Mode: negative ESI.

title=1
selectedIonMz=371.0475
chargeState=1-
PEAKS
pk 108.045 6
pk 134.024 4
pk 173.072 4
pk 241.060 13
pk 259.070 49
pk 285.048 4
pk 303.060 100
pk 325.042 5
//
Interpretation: No annotation. RT = 4.7 min Collision energy 35.

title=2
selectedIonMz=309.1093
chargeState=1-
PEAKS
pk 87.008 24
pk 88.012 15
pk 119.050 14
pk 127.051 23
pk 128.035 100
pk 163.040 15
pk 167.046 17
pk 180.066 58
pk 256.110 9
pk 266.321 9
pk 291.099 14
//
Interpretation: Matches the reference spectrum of Glutamyltyrosine. Formula C14H18N2O6, ion [M-H]-, structure NC(CCC(O)=NC(Cc1ccc(O)cc1)C(=O)O)C(=O)O. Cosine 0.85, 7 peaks. RT = 4.8 min Collision energy 35.
Peak assignments: 119.050 C8H7O-; 127.051 C5H7N2O2-; 128.035 C5H6NO3-; 163.040 C9H7O3-; 167.046 C7H7N2O3-; 180.066 C9H10NO3-; 291.099 C14H15N2O5-

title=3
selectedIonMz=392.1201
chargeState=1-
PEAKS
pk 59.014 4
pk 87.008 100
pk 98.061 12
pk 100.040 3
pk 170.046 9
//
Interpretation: Likely formula C15H23NO11 ([M-H]-, ion C15H22NO11-). Likely class: Organooxygen compounds. (p = 0.92). RT = 4.4 min Collision energy 35.
Peak assignments: 87.008 C3H3O3-; 98.061 C5H8NO-; 170.046 C7H8NO4-
Possible structures for C15H23NO11 [M-H]- (probability): 18% CC(=O)NC1C(O)CC(O)(C(=O)O)OC1C(O)C(COC(C)=O)OC(C)=O; 12% CC(=O)NC1C(O)CC(O)(C(=O)O)OC1C(OC(C)=O)C(O)COC(C)=O; 3% CC(=O)NC(C(O)CC(=O)C(=O)O)C(O)C(OC(C)=O)C(O)COC(C)=O; 67% not listed

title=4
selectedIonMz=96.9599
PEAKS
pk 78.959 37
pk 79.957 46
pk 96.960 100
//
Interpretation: Unassigned. RT = 4.9 min Collision energy 35.

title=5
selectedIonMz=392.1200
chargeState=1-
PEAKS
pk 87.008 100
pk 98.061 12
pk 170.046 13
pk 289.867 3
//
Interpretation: Likely formula C15H23NO11 ([M-H]-, ion C15H22NO11-). Likely class: Organooxygen compounds. (p = 0.90). RT = 4.9 min Collision energy 35.
Peak assignments: 87.008 C3H3O3-; 98.061 C5H8NO-; 170.046 C7H8NO4-
Possible structures for C15H23NO11 [M-H]- (probability): 18% CC(=O)NC1C(O)CC(O)(C(=O)O)OC1C(O)C(COC(C)=O)OC(C)=O; 12% CC(=O)NC1C(O)CC(O)(C(=O)O)OC1C(OC(C)=O)C(O)COC(C)=O; 3% CC(=O)NC(C(O)CC(=O)C(=O)O)C(O)C(OC(C)=O)C(O)COC(C)=O; 67% not listed

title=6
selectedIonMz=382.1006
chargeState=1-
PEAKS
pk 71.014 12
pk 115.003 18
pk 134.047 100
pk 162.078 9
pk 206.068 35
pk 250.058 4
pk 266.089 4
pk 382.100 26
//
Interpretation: Putatively S-N6-succinyladenosine (C14H17N5O8, [M-H]-): O=C(O)CC(Nc1ncnc2c1ncn2C1OC(CO)C(O)C1O)C(=O)O. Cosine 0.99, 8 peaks. RT = 5.2 min Collision energy 35.
Peak assignments: 71.014 C3H3O2-; 115.003 C4H3O4-; 134.047 C5H4N5- deprotonated adenine; 162.078 C7H8N5-; 206.068 C8H8N5O2-; 250.058 C9H8N5O4-; 266.089 C10H12N5O4-; 382.100 C14H16N5O8- precursor

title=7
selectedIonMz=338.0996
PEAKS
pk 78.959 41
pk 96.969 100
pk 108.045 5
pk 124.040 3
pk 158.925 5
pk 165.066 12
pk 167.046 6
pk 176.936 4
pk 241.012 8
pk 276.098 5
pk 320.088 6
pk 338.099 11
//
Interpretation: Unassigned. RT = 4.6 min Collision energy 35.

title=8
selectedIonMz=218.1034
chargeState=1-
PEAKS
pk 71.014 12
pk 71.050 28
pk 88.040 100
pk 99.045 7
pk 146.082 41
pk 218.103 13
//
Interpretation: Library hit: pantothenic acid; C9H17NO5; [M-H]-; CC(C)(CO)C(O)C(=O)NCCC(=O)O. Compound class: Organic oxygen compounds / Organooxygen compounds. RT = 4.9 min Collision energy 35.
Peak assignments: 71.014 C3H3O2-; 71.050 C4H7O-; 88.040 C3H6NO2-; 99.045 C5H7O2-; 146.082 C6H12NO3-; 218.103 C9H16NO5- precursor

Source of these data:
Organism: Homo sapiens
Mass spectrometer: Thermo Fusion Tribrid Orbitrap
Treatment: before FMT-AID
Clinical group: ulcerative colitis
Material: colon biopsy
This injection: sample source: Biopsy; factor: Pre-FMT
Title: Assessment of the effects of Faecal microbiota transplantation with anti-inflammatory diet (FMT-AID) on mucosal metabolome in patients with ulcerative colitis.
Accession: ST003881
